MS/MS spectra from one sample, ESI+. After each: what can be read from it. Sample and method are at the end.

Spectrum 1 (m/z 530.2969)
strong (>30%): 229.1551 [C11H21N2O3+]
medium (5-30%): 127.0878 128.0862 155.0816 [C7H11N2O2+] 156.0796 [C11H10N+] 230.1615 [C9H20N5O2+] 256.1516
weak (<5%): 245.1314 [C19H17+] 274.1551 302.1512
Identity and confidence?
Ion C27H40N5O6+, likely [M+H]+ of C27H39N5O6; structure open. Class: Polypeptides. Estimated probability 0.94. Elutes at 2.8 min.
Ranked candidates for C27H39N5O6 [M+H]+: CCC(C)C(NC(=O)C1CCCN1C(=O)C(Cc1ccccc1)NC(=O)C1CCCN1C(=O)CN)C(=O)O: 0.45; CC(C)CC(NC(=O)C1CCCN1C(=O)C(Cc1ccccc1)NC(=O)C1CCCN1C(=O)CN)C(=O)O: 0.14; none of these: 0.41

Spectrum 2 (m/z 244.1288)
strong (>30%): 113.0710 [C5H9N2O+] 127.0506 [C5H7N2O2+] 198.1240 [C9H16N3O2+ (loss of CH2O2)] 210.0880 244.1290 [C10H18N3O4+ precursor]
medium (5-30%): 96.0455 141.0649 [C6H9N2O2+] 164.0834 180.1147 226.1191 [C10H16N3O3+ (loss of H2O)]
Identity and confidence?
Ion formula C10H18N3O4+; adduct and structure open. Estimated probability 0.91. Elutes at 1.3 min.

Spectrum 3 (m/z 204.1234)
strong (>30%): 98.0959 [C6H12N+] 158.1172 [C8H16NO2+ (loss of CH2O2)]
medium (5-30%): 102.0536 111.0656 118.9412 120.0795 129.0747 136.0755 [C8H10NO+ (loss of CH8O3)] 136.0978 136.9289
Which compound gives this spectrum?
Ion formula C9H18NO4+; adduct and structure open. Class: Carboxylic acids and derivatives. Estimated probability 1.00. Elutes at 1.0 min.

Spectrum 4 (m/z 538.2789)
strong (>30%): 148.0036 [C2H7NNaO3S+] 413.2669 484.2486
medium (5-30%): 337.2484 [C22H34NaO+] 359.2310 395.2566 422.0852 485.2553 502.2631 520.2721
Best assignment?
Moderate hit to Taurocholic acid, O=S(=O)(O)CCNC(=O)CCC(C)C1CCC2C3C(O)CC4CC(O)CCC4(C)C3CC(O)C12C; C26H45NO7S as [M+Na]+. The formula is firmer than the structure. Compound class: Lipids and lipid-like molecules > Steroids and steroid derivatives. Elutes at 4.0 min.

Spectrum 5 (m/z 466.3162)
strong (>30%): 158.0837 199.1470 [C15H19+] 209.1328 [C16H17+] 213.1645 227.1452 319.2426 [C24H31+] 337.2509 [C24H33O+] 338.2567 412.2848 [C26H38NO3+ (loss of 3 H2O)] 413.2883
Best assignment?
Neutral formula C26H43NO6 ([M+H]+); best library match glycocholic acid, SMILES CC(CCC(=O)NCC(=O)O)C1CCC2C3C(O)CC4CC(O)CCC4(C)C3CC(O)C12C. Elutes at 4.2 min.

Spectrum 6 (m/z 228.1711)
strong (>30%): 84.0803 [C5H10N+] 99.0913 [C5H11N2+] 127.0859 [C6H11N2O+] 183.1493 [C10H19N2O+ (loss of CH3NO)] 184.1076 [C8H14N3O2+ (loss of C3H8)] 211.1427 [C11H19N2O2+ (loss of NH3)]
medium (5-30%): 85.0396 [C3H5N2O+] 112.0766 156.0861 212.1476
Identity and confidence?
Ion formula probably C11H22N3O2+. Estimated probability 0.74. Elutes at 0.9 min.

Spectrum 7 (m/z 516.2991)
strong (>30%): 126.0217 [C2H8NO3S+] 159.1159 [C12H15+] 161.1333 199.1495 208.0636 [C7H14NO4S+] 319.2419 [C24H31+] 337.2509 [C24H33O+] 338.2546 462.2644 [C26H40NO4S+ (loss of 3 H2O)] 463.2675
What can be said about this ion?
C26H45NO7S, [M+H]+: Taurocholic acid or an isomer (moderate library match). C(=O)(CCC(C)C1CCC2C3C(O)CC4CC(O)CCC4(C)C3CC(O)C12C)NCCS(=O)(=O)O Alternative with the same formula: taurohyocholic acid (CC(CCC(=O)NCCS(=O)(=O)O)C1CCC2C3C(O)C(O)C4CC(O)CCC4(C)C3CCC12C). Elutes at 4.0 min.

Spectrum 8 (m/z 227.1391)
strong (>30%): 86.0596 [C4H8NO+] 86.0961 [C5H12N+] 114.0542 [C5H8NO2+] 114.0902 [C6H12NO+] 153.1389 [C9H17N2+ (loss of C2H2O3)] 227.1395 [C11H19N2O3+ precursor]
medium (5-30%): 136.1116 [C9H14N+ (loss of C2H5NO3)] 170.0694 181.1336 [C10H17N2O+ (loss of CH2O2)] 199.1451
Best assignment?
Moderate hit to cyclo(L-Leu-L-4-Hyp), CC(C)CC1NC(=O)C2CC(O)CN2C1=O; C11H18N2O3 as [M+H]+. The formula is firmer than the structure. Elutes at 2.4 min.

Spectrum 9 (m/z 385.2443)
strong (>30%): 86.0958 [C5H12N+] 127.0863 [C6H11N2O+] 129.1022 [C6H13N2O+] 155.0801 169.1338 [C9H17N2O+] 183.1496 [C10H19N2O+] 215.1391 [C10H19N2O3+] 229.1563
medium (5-30%): 128.0905 272.1588 [C12H22N3O4+]
Annotation?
Ion C18H33N4O5+, likely [M+H]+ of C18H32N4O5; structure open. Class: Polypeptides. Estimated probability 0.95. Elutes at 2.4 min.
Ranked candidates for C18H32N4O5 [M+H]+: CC(C)CC(N)C(=O)NCC(=O)N1CCCC1C(=O)NC(C(=O)O)C(C)C (in silico): 0.09; CCC(C)C(N)C(=O)NCC(=O)N1CCCC1C(=O)NC(C(=O)O)C(C)C (in silico): 0.06; none of these: 0.85

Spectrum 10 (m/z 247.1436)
strong (>30%): 120.0811 [C8H10N+] 146.0594 [C9H8NO+] 154.0755 188.0705 [C11H10NO2+ (loss of C3H9N)]
medium (5-30%): 98.0623 118.0635 130.0667 144.0813 [C10H10N+] 147.0660 155.0753
Identity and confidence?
Ion formula C14H19N2O2+; adduct and structure open. Estimated probability 0.98. Elutes at 2.8 min.

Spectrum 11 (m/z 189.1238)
strong (>30%): 86.0959 [C5H12N+]
medium (5-30%): 84.0435 [C4H6NO+] 84.0800 [C5H10N+] 87.0994 118.9400 129.1022 [C6H13N2O+ (loss of C2H4O2)] 130.0506 132.1010 [C6H14NO2+ (loss of C2H3NO)] 135.9420 143.1159
What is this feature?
Ion C8H17N2O3+, likely [M+H]+ of C8H16N2O3; structure open. Class: Carboxylic acids and derivatives. Estimated probability 0.99. Elutes at 1.1 min.

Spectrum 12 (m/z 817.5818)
strong (>30%): 355.2636 [C24H35O2+] 373.2737 [C24H37O3+]
medium (5-30%): 356.2675 374.2773
weak (<5%): 337.2534 [C24H33O+] 357.2695
Which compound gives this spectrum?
Ion formula C48H81O10+; adduct and structure open. Class: Steroids and steroid derivatives. Estimated probability 1.00. Elutes at 4.8 min.
Ranked candidates for C24H40O5 [2M+H]+: cholic acid, CC(CCC(=O)O)C1CCC2C3C(O)CC4CC(O)CCC4(C)C3CC(O)C12C: 0.30; none of these: 0.70

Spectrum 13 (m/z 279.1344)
strong (>30%): 116.0704 [C5H10NO2+] 136.0747 [C8H10NO+]
medium (5-30%): 86.0955 [C5H12N+] 91.0544 [C7H7+] 114.0538 [C5H8NO2+] 119.0491 [C8H7O+] 120.0816 137.0809
weak (<5%): 149.0229 [C8H5O3+] 183.9144
What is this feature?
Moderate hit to tyrosyl-proline, NC(Cc1ccc(O)cc1)C(=O)N1CCCC1C(=O)O; C14H18N2O4 as [M+H]+. The formula is firmer than the structure. (Carboxylic acids and derivatives). Elutes at 1.7 min.

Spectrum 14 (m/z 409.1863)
strong (>30%): 188.0709 [C11H10NO2+]
medium (5-30%): 144.0798 [C10H10N+] 146.0592 [C9H8NO+] 189.0763 205.0962 [C11H13N2O2+]
weak (<5%): 132.0805 [C9H10N+] 136.0785 147.0608 211.1350 245.1111
Annotation?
Ion formula C22H25N4O4+; adduct and structure open. Class: Indoles and derivatives. Estimated probability 0.99. Elutes at 2.1 min.
Ranked candidates for C11H12N2O2 [2M+H]+: Tryptophan, NC(Cc1c[nH]c2ccccc12)C(=O)O: 0.30; none of these: 0.70

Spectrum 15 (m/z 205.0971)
strong (>30%): 118.0647 [C8H8N+ (piece *c1c[nH]c2ccccc12)] 132.0806 [C9H10N+ (piece *Cc1c[nH]c2ccccc12)] 143.0721 [C10H9N+•] 144.0788 146.0610 188.0714
medium (5-30%): 115.0548 [C9H7+ (loss of C2H6N2O2)] 117.0549 142.0650 [C10H8N+ (loss of CH5NO2)] 159.0889
Identity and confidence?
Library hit: Tryptophan; C11H12N2O2; [M+H]+; NC(Cc1c[nH]c2ccccc12)C(=O)O. Class: Organoheterocyclic compounds / Indoles and derivatives. Elutes at 2.0 min.

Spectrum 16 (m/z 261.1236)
strong (>30%): 120.0804 [C8H10N+]
medium (5-30%): 86.0589 [C4H8NO+] 91.0538 [C7H7+] 103.0539 [C8H7+] 121.0836 160.1112 [C11H14N+] 170.0685 [C7H10N2O3+•] 170.0966 [C12H12N+ (loss of C2H5NO3)] 187.1241 215.1192
Which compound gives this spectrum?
Ion formula C14H17N2O3+; adduct and structure open. Estimated probability 1.00. Elutes at 2.5 min.

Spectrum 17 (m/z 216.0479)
strong (>30%): 201.0242 [C11H7NOS+•] 216.0477 [C12H10NOS+ precursor]
medium (5-30%): 128.0615 [C10H8+•] 154.0654 [C11H8N+ (loss of CH2OS)] 161.0429 171.0262 [C11H7S+ (loss of CH3NO)] 198.0362 [C12H8NS+ (loss of H2O)] 202.0288
weak (<5%): 188.0528 [C11H10NS+ (loss of CO)] 189.0387
Which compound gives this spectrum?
Ion C12H10NOS+, likely [M+H]+ of C12H9NOS; structure open. Estimated probability 0.99. Elutes at 4.3 min.

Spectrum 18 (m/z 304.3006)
strong (>30%): 91.0531 [C7H7+] 212.2364 [C14H30N+ (loss of C7H8)] 304.3000 [C21H38N+ precursor]
medium (5-30%): 84.9562 92.0573 115.0748 122.9548 123.1173 [C9H15+] 237.9437 284.2930
What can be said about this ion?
Ion formula C21H38N+; adduct and structure open. Class: Benzene and substituted derivatives. Estimated probability 0.99. Elutes at 5.6 min.

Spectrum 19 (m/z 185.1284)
strong (>30%): 86.0963 [C5H12N+ (loss of C4H5NO2)] 112.1118 [C7H14N+ (loss of C2H3NO2)]
medium (5-30%): 87.0995 92.0579 97.9690 98.0948 101.9647 114.0910 [C6H12NO+ (loss of C3H5NO)] 128.0575 140.1087
Best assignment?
Ion formula C9H17N2O2+; adduct and structure open. Class: Carboxylic acids and derivatives. Estimated probability 0.98. Elutes at 2.5 min.
Ranked candidates for C9H16N2O2 [M+H]+: 3-methyl-6-(2-methylpropyl)piperazine-2,5-dione, CC(C)CC1NC(=O)C(C)NC1=O: 0.14; 3-[(2S)-Butan-2-yl]-6-methylpiperazine-2,5-dione, CCC(C)C1NC(=O)C(C)NC1=O: 0.06; none of these: 0.80

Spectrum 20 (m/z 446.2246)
strong (>30%): 86.0944 143.0807 [C6H11N2O2+] 171.0763 [C7H11N2O3+] 276.1205
medium (5-30%): 86.0589 143.1177 [C7H15N2O+] 144.1204 148.0612 [C6H6N5+] 163.0691 258.1055
Which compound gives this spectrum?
Ion C18H32N5O8+, likely [M+H]+ of C18H31N5O8; structure open. Estimated probability 0.93. Elutes at 1.7 min.
Ranked candidates for C18H31N5O8 [M+H]+: CC(C)CC(NC(=O)CN)C(=O)N1CC(O)CC1C(=O)NCC(=O)NC(CO)C(=O)O (in silico): 0.07; CCC(C)C(NC(=O)CN)C(=O)N1CC(O)CC1C(=O)NCC(=O)NC(CO)C(=O)O (in silico): 0.04; none of these: 0.89

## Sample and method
Organism: Lactobacillus gasseri
Acquired on: maXis
Study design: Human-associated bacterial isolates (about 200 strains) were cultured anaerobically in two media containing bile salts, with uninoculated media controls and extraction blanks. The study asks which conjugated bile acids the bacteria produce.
Sample metadata: method: polar C18 reverse phase, positive ESI, maXis Q-ToF; strain: Lactobacillus gasseri EX336960VC15; medium: fecal culture medium with bile salts; material: bacterial culture; extract: methanol; time: 72 h anaerobic incubation
Data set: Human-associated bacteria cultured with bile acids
